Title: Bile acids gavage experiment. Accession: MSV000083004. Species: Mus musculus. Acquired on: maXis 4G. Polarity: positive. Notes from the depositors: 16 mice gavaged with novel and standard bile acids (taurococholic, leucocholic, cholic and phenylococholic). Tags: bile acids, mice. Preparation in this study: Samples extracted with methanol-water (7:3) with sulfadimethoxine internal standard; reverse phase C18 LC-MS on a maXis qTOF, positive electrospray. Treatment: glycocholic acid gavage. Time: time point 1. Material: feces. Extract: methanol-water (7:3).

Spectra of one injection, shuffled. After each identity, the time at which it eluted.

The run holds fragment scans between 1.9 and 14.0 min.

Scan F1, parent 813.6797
89.0638 (7), 99.0852 (3), 129.0954 (8), 131.1126 (3), 133.0884 (23), 135.0048 (3), 145.1237 (4), 147.1038 (11), 159.1420 (5), 161.1183 (6, C8H17O3+), 177.1153 (9), 178.1168 (5), 184.0386 (3), 184.0738 (100, C5H15NO4P+), 185.0798 (9), 191.1303 (17), 199.0911 (8), 205.1416 (6), 213.1136 (3), 217.1835 (3), 219.1596 (4), 221.1352 (5), 224.1283 (4), 231.1438 (3), 247.1503 (6, C19H19+), 249.1712 (5), 259.1750 (5), 279.1765 (4, C20H23O+), 281.1769 (4), 301.1577 (4), 385.2345 (3), 386.2453 (5, C20H37NO4P+), 489.3054 (3), 627.5485 (4), 628.5435 (3), 811.6644 (5)
SM 42:2;O2, C47H93N2O6P, [M+H]+; sphingomyelin by its class-specific fragments. Only the total of carbons and double bonds is known. Retention 9.1 min.

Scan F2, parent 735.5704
133.0906 (3), 184.0739 (5), 377.2690 (4), 379.2809 (100, C21H40NaO4+), 380.2832 (25), 381.2843 (3)
Composition C42H80NaO8+; not identified further. (p = 0.95). Retention 8.3 min.

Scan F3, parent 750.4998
89.0651 (19), 101.0624 (16), 103.0778 (23), 131.0717 (15, C6H11O3+), 131.1094 (18), 133.0893 (54, C9H11N+•), 146.1274 (15), 147.1038 (53, C10H13N+•), 159.1404 (18), 161.1167 (12, C8H17O3+), 165.1030 (24), 177.1126 (27), 179.1208 (19), 180.1093 (21), 184.0742 (100, C5H15NO4P+), 185.0784 (14), 186.1207 (22), 187.1316 (16), 191.1290 (38, C9H19O4+), 193.1302 (12), 202.1140 (13), 203.1678 (16, C14H21N+•), 205.1452 (32, C10H21O4+), 209.1267 (16), 213.1095 (23), 216.1457 (12), 235.1519 (15), 251.1773 (12, C12H28O3P+), 257.1342 (20, C20H17+), 258.1329 (12, C12H20NO5+), 323.2045 (14), 359.2010 (17), 432.2576 (17), 469.3665 (25), 577.3550 (12, C32H52NO6P+•), 746.5958 (18)
Level 3: PC 34:6 | C42H72NO8P | [M+H]+. Sum composition; the individual chains are not resolved. Retention 9.3 min.

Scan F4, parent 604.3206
116.0735 (5), 142.0857 (6, C7H12NO2+), 175.0880 (5), 179.1514 (5), 180.0983 (9), 181.1087 (5, C7H17O5+), 183.1104 (8), 186.9203 (5), 203.1774 (7), 213.1510 (5), 214.0474 (100, C10H9NNaO3+), 215.0544 (26), 215.1391 (5), 229.0867 (7, C14H13O3+), 230.0445 (16), 248.0501 (7), 261.1083 (6, C13H18NaO4+), 277.1847 (6), 281.1991 (5), 313.1509 (9), 323.1895 (6), 333.1677 (5), 335.2152 (5), 337.2499 (6, C22H34NaO+), 413.2594 (8), 414.2646 (10), 427.1584 (5), 432.3174 (5), 447.2431 (9), 465.2465 (6, C32H33O3+), 502.2595 (6), 558.2584 (5), 601.3361 (5), 602.2208 (7), 602.3079 (12), 604.3223 (31, C34H47NNaO7+ (precursor))
Ion C34H47NNaO7+, likely [M+Na]+ of C34H47NO7; structure open. This ion alone may not settle the call. (p = 0.91). Retention 5.9 min.

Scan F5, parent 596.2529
109.1031 (5), 126.0249 (16), 145.1063 (6), 157.1039 (9, C9H17S+), 180.1026 (44, C10H14NO2+), 181.1096 (5), 185.1287 (7), 188.0696 (7), 199.1501 (17), 208.0640 (25, C7H14NO4S+), 209.1317 (7, C16H17+), 227.1424 (17, C16H19O+), 227.1779 (13), 229.1530 (7), 234.1464 (5), 248.0903 (5), 253.1601 (7, C18H21O+), 283.2025 (7), 301.1513 (7, C11H25O9+), 303.1725 (17, C22H23O+), 304.1703 (6, C21H22NO+), 319.2398 (22), 335.2387 (11), 336.2395 (7), 337.2500 (35), 338.2630 (8), 345.1701 (5), 352.1534 (7), 354.1776 (9), 408.2225 (7), 460.2631 (7), 462.2640 (100), 463.2665 (23), 464.2819 (5), 478.2567 (9), 479.2649 (7)
Ion C26H46NO10S2+, likely [M+H]+ of C26H45NO10S2; structure open. (p = 0.91). Retention 5.2 min.
Ranked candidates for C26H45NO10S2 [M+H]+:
  3-Sulfocholyltaurine, CC(CCC(=O)NCCS(=O)(=O)O)C1CCC2C3C(O)CC4CC(OS(=O)(=O)O)CCC4(C)C3CC(O)C12C: 23%
  CC(CCC(=O)NCCS(=O)(=O)O)C1CCC2C3C(OS(=O)(=O)O)CC4CC(O)CCC4(C)C3CC(O)C12C: 6%
  something else: 71%

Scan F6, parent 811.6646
103.0810 (7), 133.0877 (11), 147.1050 (8), 159.1381 (6, C9H19O2+), 161.1209 (10), 172.1091 (4), 173.1201 (3), 177.1156 (5), 184.0740 (100, C5H15NO4P+), 185.0769 (3), 186.0794 (4), 191.1297 (6), 193.1316 (3), 205.1442 (7), 235.1531 (3), 249.1707 (4), 257.1373 (3), 271.1513 (4)
Fragments are those of a sphingomyelin. Mass fits SM 42:3;O2, C47H91N2O6P, as [M+H]+. Only the total of carbons and double bonds is known. Retention 9.0 min.

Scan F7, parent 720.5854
89.0658 (15), 103.0819 (14), 105.0966 (4), 131.0723 (6), 131.1088 (9), 133.0906 (6), 141.0787 (5), 145.1217 (5, C8H17O2+), 147.1048 (12, C10H13N+•), 155.0708 (4, C8H11O3+), 161.1134 (8), 169.0856 (5, C9H13O3+), 177.1142 (11), 184.0747 (100), 185.0751 (7), 191.1283 (19, C9H19O4+), 195.1177 (7, C15H15+), 199.1023 (4), 200.0955 (7), 213.1146 (6), 220.1606 (7), 235.1531 (5), 250.1749 (5), 279.2337 (9, C18H31O2+), 299.1764 (4, C16H28O3P+), 303.2057 (6), 308.2980 (5), 309.1526 (4), 321.2403 (5), 337.2256 (4), 389.2093 (6), 396.1275 (5), 403.2386 (5), 505.3187 (5), 509.2860 (5), 679.5206 (4)
[M+H]+ of PC O-32:0, C40H82NO7P (rule-based lipid annotation). Sum composition; the individual chains are not resolved. Retention 8.5 min.

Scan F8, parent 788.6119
89.0656 (7), 101.0627 (4), 129.0897 (6), 133.0900 (17, C9H11N+•), 147.1029 (9, C7H15O3+), 161.1161 (4), 169.0825 (3), 177.1141 (17), 180.1060 (4), 184.0746 (100), 185.0788 (5), 191.1288 (10, C9H19O4+), 205.1441 (4), 213.1049 (3), 273.1941 (3), 327.2183 (4, C18H31O5+), 605.5369 (4), 788.6166 (4, C44H87NO8P+ (precursor))
Fragments are those of a phosphatidylcholine. Mass fits PC 36:1, C44H86NO8P, as [M+H]+. Sum composition; the individual chains are not resolved. Retention 8.8 min.

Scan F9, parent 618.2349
116.0776 (20), 121.1033 (24), 129.0750 (18), 148.0046 (77, C2H7NNaO3S+), 149.0093 (19), 171.1189 (16), 180.1041 (19), 331.9526 (18), 337.2470 (22), 359.2305 (23), 377.2277 (23), 393.9778 (25), 394.2567 (27), 395.2538 (45), 396.2548 (56), 411.2477 (33), 412.2814 (20, C24H39NNaO3+), 415.9795 (20), 462.2642 (20, C24H41NNaO4S+), 463.2617 (20), 465.2638 (17, C24H42NaO5S+), 475.9926 (25), 477.9790 (19), 484.2462 (100), 485.2530 (29, C23H42NaO7S+), 500.2423 (26), 502.2631 (98), 503.2684 (23), 518.2526 (48), 520.2664 (82), 521.2731 (56, C26H42NaO9+ (H3NOS2 lost)), 536.2581 (63), 537.2523 (17), 538.2737 (43, C26H43NaO10+•), 540.0063 (71), 618.2393 (18, C26H45NNaO10S2+ (precursor))
Ion C26H45NNaO10S2+, likely [M+Na]+ of C26H45NO10S2; structure open. (p = 0.91). Retention 5.3 min.
Ranked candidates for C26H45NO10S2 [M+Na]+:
  3-Sulfocholyltaurine, CC(CCC(=O)NCCS(=O)(=O)O)C1CCC2C3C(O)CC4CC(OS(=O)(=O)O)CCC4(C)C3CC(O)C12C: 8%
  CC(CCC(=O)NCCS(=O)(=O)O)C1CCC2C3C(OS(=O)(=O)O)CC4CC(O)CCC4(C)C3CC(O)C12C: 3%
  something else: 89%

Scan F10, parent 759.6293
89.0646 (10), 101.0613 (6), 103.0801 (10), 121.1021 (4, C9H13+), 133.0889 (44), 145.1296 (4), 147.1022 (21, C7H15O3+), 151.0841 (6), 159.1418 (8), 161.1164 (5, C8H17O3+), 162.1004 (6), 165.0996 (7), 166.0931 (6), 169.0836 (5), 171.1068 (6), 172.1102 (5), 173.0960 (9, C12H13O+), 177.1124 (12), 178.1185 (4), 180.1081 (6), 184.0736 (100, C5H15NO4P+), 185.0744 (5), 191.1289 (30), 192.1345 (5), 193.1359 (8), 199.0972 (7), 205.1456 (13), 213.1095 (13), 235.1545 (6), 301.1628 (5), 315.1793 (7), 321.2264 (7), 359.2011 (6), 377.2044 (5), 607.3734 (5), 756.5317 (5)
Level 3: SM 38:1;O2 | C43H87N2O6P | [M+H]+. Retention 9.0 min.
